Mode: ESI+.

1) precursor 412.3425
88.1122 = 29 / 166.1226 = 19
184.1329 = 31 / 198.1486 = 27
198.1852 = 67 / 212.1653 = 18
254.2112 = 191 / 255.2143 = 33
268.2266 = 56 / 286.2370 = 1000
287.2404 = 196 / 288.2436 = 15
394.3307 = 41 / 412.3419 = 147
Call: Fragment formulas: 286.2370 C16H32NO3+, 254.2112 C15H28NO2+. Ion formula probably C24H46NO4+. Confidence 0.83. RT 4.8 min.

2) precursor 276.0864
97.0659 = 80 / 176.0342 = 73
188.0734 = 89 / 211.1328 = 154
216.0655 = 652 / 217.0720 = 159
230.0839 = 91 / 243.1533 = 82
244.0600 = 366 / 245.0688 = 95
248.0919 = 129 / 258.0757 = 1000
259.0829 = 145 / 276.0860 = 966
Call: Fragment formulas: 258.0757 C14H12NO4+, 244.0600 C13H10NO4+, 216.0655 C12H10NO3+. Composition C14H14NO5+; not identified further. Confidence 0.94. RT 3.1 min.

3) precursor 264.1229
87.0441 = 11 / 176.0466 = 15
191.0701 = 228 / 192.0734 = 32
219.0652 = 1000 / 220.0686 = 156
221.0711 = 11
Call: Peaks explained: 219.0652 C12H11O4+, 191.0701 C11H11O3+. Composition C14H18NO4+; not identified further. Confidence 0.99. RT 3.3 min.

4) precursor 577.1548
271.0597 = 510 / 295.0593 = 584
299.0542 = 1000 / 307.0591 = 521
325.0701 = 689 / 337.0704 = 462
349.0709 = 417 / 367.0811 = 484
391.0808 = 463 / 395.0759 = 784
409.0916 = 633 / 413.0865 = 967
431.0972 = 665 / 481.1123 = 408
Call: Fragment formulas: 431.0972 C21H19O10+, 413.0865 C21H17O9+, 409.0916 C22H17O8+, 395.0759 C21H15O8+, 325.0701 C18H13O6+, 299.0542 C16H11O6+. Ion C27H29O14+, likely [M+H]+ of C27H28O14; structure open. Confidence 0.81. RT 2.7 min.

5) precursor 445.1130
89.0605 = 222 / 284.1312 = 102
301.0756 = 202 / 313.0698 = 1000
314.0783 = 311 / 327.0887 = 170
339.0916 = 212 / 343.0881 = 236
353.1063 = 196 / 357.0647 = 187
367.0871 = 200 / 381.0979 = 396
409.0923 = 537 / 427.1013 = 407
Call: Composition C22H21O10+; not identified further. Another ion of the same compound would help confirm this. Confidence 0.95. RT 3.1 min.

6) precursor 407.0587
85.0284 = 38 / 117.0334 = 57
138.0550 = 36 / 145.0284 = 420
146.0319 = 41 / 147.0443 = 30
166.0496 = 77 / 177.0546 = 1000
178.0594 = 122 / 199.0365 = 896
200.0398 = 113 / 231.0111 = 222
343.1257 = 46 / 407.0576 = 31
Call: Main product ions: 199.0365 C10H8NaO3+, 177.0546 C10H9O3+. Ion C16H16NaO11+, likely [M+Na]+ of C16H16O11; structure open. Confidence 0.98. RT 2.1 min.
Ranked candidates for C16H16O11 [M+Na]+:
  45% 2-Feruloylhydroxycitric acid, COc1cc(C=CC(=O)OC(C(=O)O)C(O)(CC(=O)O)C(=O)O)ccc1O
  55% something else

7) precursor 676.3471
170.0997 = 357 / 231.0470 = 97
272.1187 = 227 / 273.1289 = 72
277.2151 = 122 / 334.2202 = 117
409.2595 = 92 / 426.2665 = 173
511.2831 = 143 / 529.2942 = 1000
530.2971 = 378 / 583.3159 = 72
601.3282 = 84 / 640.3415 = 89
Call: No confident match or formula. RT 3.8 min.

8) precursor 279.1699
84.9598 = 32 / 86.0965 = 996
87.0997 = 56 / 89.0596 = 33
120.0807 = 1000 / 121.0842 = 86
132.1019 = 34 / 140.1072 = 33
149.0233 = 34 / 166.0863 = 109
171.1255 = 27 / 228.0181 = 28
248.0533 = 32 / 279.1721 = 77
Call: Peaks explained: 166.0863 C9H12NO2+, 149.0233 C8H5O3+, 132.1019 C6H14NO2+, 120.0807 C8H10N+, 86.0965 C5H12N+. C15H22N2O3, [M+H]+: H-Leu-Phe-OH or an isomer (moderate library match). CC(C)CC(N)C(=O)NC(Cc1ccccc1)C(=O)O Ambiguous: H-Phe-Leu-OH (CC(C)CC(NC(=O)C(N)Cc1ccccc1)C(=O)O) fits too. Class: Carboxylic acids and derivatives. RT 2.2 min.

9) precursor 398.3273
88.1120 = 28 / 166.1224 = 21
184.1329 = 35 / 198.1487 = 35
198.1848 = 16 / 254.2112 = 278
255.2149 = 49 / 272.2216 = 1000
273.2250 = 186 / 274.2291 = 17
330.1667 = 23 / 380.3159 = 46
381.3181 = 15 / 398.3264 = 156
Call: Assigned ions: 380.3159 C23H42NO3+, 272.2216 C15H30NO3+, 254.2112 C15H28NO2+. Ion formula probably C23H44NO4+. Confidence 0.86. RT 4.2 min.

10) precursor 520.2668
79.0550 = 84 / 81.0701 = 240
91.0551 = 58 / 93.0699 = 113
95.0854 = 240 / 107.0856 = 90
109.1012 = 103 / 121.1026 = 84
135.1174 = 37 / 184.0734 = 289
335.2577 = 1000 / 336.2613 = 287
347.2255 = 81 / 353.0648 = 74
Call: Peaks explained: 335.2577 C21H35O3+, 184.0734 C5H15NO4P+, 109.1012 C8H13+, 95.0854 C7H11+, 93.0699 C7H9+, 81.0701 C6H9+. Ion C24H43NO9P+, likely [M+H]+ of C24H42NO9P; structure open. Class: Glycerophospholipids. Confidence 0.97. RT 4.8 min.

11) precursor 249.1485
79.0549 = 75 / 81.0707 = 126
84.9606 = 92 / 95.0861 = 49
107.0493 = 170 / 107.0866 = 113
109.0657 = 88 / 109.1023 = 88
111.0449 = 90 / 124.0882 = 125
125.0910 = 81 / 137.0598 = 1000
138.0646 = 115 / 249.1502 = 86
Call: Composition C15H21O3+; not identified further. May be an in-source fragment. Confidence 0.92. RT 4.5 min.

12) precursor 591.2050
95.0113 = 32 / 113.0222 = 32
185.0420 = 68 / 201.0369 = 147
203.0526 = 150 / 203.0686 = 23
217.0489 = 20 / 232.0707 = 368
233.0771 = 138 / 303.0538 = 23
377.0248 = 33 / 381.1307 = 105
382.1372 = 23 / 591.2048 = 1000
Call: Fragments: 381.1307 C20H22NaO6+, 203.0526 C6H12NaO6+, 201.0369 C6H10NaO6+. Ion C27H36NaO13+, likely [M+Na]+ of C27H36O13; structure open. Confidence 0.93. RT 2.5 min.
Ranked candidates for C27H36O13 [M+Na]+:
  46% Guaiacylglycerol beta-sinapyl ether 7-O-glucoside, COc1cc(C(OC2OC(CO)C(O)C(O)C2O)C(CO)Oc2c(OC)cc(C=CCO)cc2OC)ccc1O
  13% COc1cc(C=CCO)ccc1OC(CO)C(OC1OC(CO)C(O)C(O)C1O)c1cc(OC)c(O)c(OC)c1
  6% Citrusin B, COc1cc(C(O)C(CO)Oc2c(OC)cc(C=CCO)cc2OC)ccc1OC1OC(CO)C(O)C(O)C1O
  35% something else

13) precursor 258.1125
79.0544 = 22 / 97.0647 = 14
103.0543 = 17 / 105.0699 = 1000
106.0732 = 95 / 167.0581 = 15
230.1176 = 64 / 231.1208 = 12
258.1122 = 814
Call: Peaks explained: 230.1176 C14H16NO2+, 105.0699 C8H9+. Composition C15H16NO3+; not identified further. Confidence 0.94. RT 3.1 min.

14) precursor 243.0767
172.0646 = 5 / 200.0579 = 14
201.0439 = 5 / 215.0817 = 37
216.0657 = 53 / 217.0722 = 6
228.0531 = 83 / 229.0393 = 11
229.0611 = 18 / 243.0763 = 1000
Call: Main product ions: 229.0611 C12H9N2O3+, 216.0657 C12H10NO3+, 215.0817 C12H11N2O2+. Ion formula probably C13H11N2O3+. Confidence 0.58. RT 3.5 min.

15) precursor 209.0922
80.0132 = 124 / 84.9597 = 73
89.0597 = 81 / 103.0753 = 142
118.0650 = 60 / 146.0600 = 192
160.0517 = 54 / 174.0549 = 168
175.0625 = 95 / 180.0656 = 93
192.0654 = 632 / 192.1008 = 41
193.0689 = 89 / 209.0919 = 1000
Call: Fragment formulas: 192.0654 C10H10NO3+, 174.0549 C10H8NO2+, 146.0600 C9H8NO+, 80.0132 C4H2NO+. Ion C10H13N2O3+, likely [M+H]+ of C10H12N2O3; structure open. Confidence 0.72. RT 1.4 min.

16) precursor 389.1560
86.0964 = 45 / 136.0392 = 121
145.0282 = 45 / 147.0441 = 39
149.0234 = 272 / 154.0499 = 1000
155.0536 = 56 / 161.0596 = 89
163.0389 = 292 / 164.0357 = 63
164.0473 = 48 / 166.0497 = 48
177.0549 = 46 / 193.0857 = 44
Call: Unknown. RT 1.7 min.

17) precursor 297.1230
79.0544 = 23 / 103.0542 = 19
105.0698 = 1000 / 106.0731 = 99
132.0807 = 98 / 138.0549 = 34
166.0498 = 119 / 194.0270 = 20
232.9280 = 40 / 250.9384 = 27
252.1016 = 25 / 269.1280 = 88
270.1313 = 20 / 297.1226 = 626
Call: Main product ions: 166.0498 C8H8NO3+, 132.0807 C9H10N+, 105.0698 C8H9+. Ion formula probably C17H17N2O3+. Confidence 0.83. RT 3.4 min.
Ranked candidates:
  5% CCc1cc(=O)oc2nc(CCc3ccccc3)[nH]c(=O)c12 as [M+H]+
  4% COc1cc2c(cc1O)N=CC1CC3C=CC=CC3N1C2=O as [M+H]+
  4% O=C(O)C1=CC(=CC=NCCc2ccccc2)CC(C(=O)O)N1 as [M+H-H2O]+
  87% something else

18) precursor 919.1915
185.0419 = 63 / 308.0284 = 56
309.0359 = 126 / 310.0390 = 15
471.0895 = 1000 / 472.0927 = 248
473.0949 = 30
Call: Peaks explained: 471.0895 C21H20NaO11+, 309.0359 C15H10NaO6+, 185.0419 C6H10NaO5+. Composition C42H40NaO22+; not identified further. Class: Flavonoids. Confidence 0.98. RT 2.7 min.

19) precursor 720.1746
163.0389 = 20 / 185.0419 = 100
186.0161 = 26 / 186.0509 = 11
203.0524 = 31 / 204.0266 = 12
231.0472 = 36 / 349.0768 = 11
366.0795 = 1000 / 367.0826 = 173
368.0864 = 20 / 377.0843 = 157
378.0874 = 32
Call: Best formula C24H37N3O20S as [M+H]+; not identified further. RT 1.7 min.

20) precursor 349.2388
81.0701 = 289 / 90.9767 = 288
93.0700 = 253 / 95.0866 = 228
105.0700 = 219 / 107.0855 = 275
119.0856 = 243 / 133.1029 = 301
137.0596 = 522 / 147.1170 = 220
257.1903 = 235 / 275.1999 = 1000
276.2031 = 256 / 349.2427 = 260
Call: Fragments: 275.1999 C18H27O2+, 137.0596 C8H9O2+, 107.0855 C8H11+, 81.0701 C6H9+. Composition C21H33O4+; not identified further. Confidence 1.00. RT 4.0 min.
Ranked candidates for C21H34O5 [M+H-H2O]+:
  38% CCC=CCC1C(=O)C=CC1CCCCCCCC(=O)OCC(O)CO
  62% something else

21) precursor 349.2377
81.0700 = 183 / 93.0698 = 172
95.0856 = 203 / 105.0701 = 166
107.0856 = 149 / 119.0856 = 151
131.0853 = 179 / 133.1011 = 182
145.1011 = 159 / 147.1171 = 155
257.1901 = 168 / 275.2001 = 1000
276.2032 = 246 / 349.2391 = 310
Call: Main product ions: 275.2001 C18H27O2+, 133.1011 C10H13+, 95.0856 C7H11+, 81.0700 C6H9+. Composition C21H33O4+; not identified further. Confidence 1.00. RT 4.6 min.
Ranked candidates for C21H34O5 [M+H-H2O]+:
  38% CCC=CCC1C(=O)C=CC1CCCCCCCC(=O)OCC(O)CO
  62% something else

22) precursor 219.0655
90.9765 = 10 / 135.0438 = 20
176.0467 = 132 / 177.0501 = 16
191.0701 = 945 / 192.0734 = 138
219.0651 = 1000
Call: Ion C12H11O4+, likely [M+H]+ of C12H10O4; structure open. Confidence 0.97. RT 3.3 min.
Ranked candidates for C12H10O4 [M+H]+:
  9% 4-hydroxy-7-methoxy-3-methylnaphthalene-1,2-dione, COc1ccc2c(c1)C(=O)C(=O)C(C)=C2O
  5% 5-hydroxy-2-methoxy-7-methylnaphthalene-1,4-dione, COC1=CC(=O)c2c(O)cc(C)cc2C1=O
  4% 8-Hydroxy-2-methoxy-6-methyl-1,4-naphthoquinone, COC1=CC(=O)c2cc(C)cc(O)c2C1=O
  82% something else

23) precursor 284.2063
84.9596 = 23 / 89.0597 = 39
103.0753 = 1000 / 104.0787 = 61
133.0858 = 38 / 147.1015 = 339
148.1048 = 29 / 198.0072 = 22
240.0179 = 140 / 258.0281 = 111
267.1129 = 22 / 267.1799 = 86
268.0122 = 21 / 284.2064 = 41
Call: Assigned ions: 147.1015 C7H15O3+, 103.0753 C5H11O2+. Ion C12H30NO6+, likely [M+NH4]+ of C12H26O6; structure open. Class: Organooxygen compounds. Confidence 0.96. RT 2.2 min.
Ranked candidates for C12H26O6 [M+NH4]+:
  30% 2,5,8,11,14,17-Hexaoxaoctadecane, COCCOCCOCCOCCOCCOC
  13% COCCOCCOCCOCCOCCCO
  4% COCCOCCOCCOCCOCC(C)O
  53% something else

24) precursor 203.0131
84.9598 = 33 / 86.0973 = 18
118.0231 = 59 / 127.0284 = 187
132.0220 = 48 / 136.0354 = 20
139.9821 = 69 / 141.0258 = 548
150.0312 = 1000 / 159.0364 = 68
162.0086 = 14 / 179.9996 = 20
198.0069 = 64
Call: No annotation. RT 2.6 min.

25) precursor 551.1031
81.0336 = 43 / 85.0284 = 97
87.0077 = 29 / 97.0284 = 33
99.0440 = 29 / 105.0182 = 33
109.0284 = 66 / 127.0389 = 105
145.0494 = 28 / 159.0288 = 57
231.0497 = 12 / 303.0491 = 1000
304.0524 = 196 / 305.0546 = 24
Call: Fragment formulas: 303.0491 C15H11O7+, 127.0389 C6H7O3+. C24H22O15, seen as [M+H]+. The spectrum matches Quercetin 3-O-malonylglucoside, O=C(O)CC(=O)OCC1OC(Oc2c(-c3ccc(O)c(O)c3)oc3cc(O)cc(O)c3c2=O)C(O)C(O)C1O (MSI level 2). Regioisomers cannot be ruled out by MS2. (Flavonoids). RT 2.7 min.

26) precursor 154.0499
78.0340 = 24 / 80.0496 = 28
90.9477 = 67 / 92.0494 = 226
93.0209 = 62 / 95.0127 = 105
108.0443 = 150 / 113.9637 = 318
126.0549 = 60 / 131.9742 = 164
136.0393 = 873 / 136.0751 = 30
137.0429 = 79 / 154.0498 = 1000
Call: Peaks explained: 136.0393 C7H6NO2+, 92.0494 C6H6N+. Ion C7H8NO3+, likely [M+H]+ of C7H7NO3; structure open. Confidence 0.97. RT 1.7 min.

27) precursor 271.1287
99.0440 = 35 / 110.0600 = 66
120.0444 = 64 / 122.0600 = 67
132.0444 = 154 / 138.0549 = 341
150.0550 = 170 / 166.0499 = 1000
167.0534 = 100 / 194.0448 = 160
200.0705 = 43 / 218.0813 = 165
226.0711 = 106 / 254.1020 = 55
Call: Main product ions: 218.0813 C12H12NO3+, 166.0499 C8H8NO3+, 150.0550 C8H8NO2+, 138.0549 C7H8NO2+. Ion formula probably C12H19N2O5+. Confidence 0.52. RT 1.9 min.
Ranked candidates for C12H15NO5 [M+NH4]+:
  11% CCOC1Oc2cc(OC)ccc2N(OC)C1=O (in silico)
  89% something else

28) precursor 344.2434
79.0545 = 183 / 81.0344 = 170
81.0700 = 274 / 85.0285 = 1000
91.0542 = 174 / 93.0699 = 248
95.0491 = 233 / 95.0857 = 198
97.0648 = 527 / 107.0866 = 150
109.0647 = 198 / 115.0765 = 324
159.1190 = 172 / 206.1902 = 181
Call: Peaks explained: 97.0648 C6H9O+, 85.0285 C4H5O2+, 81.0700 C6H9+. Ion C18H34NO5+, likely [M+NH4]+ of C18H30O5; structure open. Confidence 0.94. RT 4.0 min.

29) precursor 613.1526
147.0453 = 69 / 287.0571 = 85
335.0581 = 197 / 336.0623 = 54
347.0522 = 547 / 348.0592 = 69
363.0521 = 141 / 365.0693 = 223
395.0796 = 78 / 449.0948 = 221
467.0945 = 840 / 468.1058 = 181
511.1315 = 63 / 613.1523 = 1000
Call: Fragment formulas: 467.0945 C22H20NaO10+, 395.0796 C12H20NaO13+, 365.0693 C11H18NaO12+, 363.0521 C11H16NaO12+, 347.0522 C18H12NaO6+, 335.0581 C10H16NaO11+. Ion C28H30NaO14+, likely [M+Na]+ of C28H30O14; structure open. Class: Flavonoids. Confidence 0.97. RT 3.1 min.

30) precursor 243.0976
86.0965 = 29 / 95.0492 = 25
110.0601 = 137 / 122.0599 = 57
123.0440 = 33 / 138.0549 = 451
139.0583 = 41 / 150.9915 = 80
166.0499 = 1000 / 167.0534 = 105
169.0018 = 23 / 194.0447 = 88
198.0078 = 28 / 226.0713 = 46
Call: Fragments: 194.0447 C9H8NO4+, 166.0499 C8H8NO3+, 138.0549 C7H8NO2+, 110.0601 C6H8NO+. Ion C10H15N2O5+, likely [M+NH4]+ of C10H11NO5; structure open. Confidence 0.98. RT 1.9 min.
Ranked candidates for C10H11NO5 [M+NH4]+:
  19% HDMBOA, COc1ccc2c(c1)OC(O)C(=O)N2OC
  3% COC(=O)C(=O)Nc1cc(OC)ccc1O (in silico)
  78% something else

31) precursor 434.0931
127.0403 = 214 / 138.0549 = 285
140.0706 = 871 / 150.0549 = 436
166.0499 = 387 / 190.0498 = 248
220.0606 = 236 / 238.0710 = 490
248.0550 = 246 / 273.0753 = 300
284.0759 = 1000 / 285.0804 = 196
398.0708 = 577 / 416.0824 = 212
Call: Main product ions: 398.0708 C16H16NO11+, 284.0759 C12H14NO7+, 140.0706 C7H10NO2+. Level 4: C16H20NO13+. RT 1.6 min.

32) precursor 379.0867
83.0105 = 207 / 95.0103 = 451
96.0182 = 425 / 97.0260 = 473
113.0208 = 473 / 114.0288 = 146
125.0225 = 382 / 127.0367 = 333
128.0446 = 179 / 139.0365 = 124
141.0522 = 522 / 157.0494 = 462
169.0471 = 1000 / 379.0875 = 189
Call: No annotation. RT 2.4 min.

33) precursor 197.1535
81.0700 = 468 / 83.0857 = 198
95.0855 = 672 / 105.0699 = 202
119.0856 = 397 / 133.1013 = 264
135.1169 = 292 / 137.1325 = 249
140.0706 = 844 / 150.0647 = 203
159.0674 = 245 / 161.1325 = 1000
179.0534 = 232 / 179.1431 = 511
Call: Peaks explained: 179.1431 C12H19O+, 161.1325 C12H17+, 95.0855 C7H11+, 81.0700 C6H9+. Composition C12H21O2+; not identified further. Confidence 1.00. RT 3.8 min.

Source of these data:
Organism: Zea mays with Bacillus subtilis
MS platform: Q-Exactive
Preparation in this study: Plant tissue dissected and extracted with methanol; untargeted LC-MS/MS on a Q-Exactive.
Extract: methanol
Treatment: Bacillus subtilis inoculation
Material: corn plant tissue
Dataset: Corn-Bacillus Interaction V
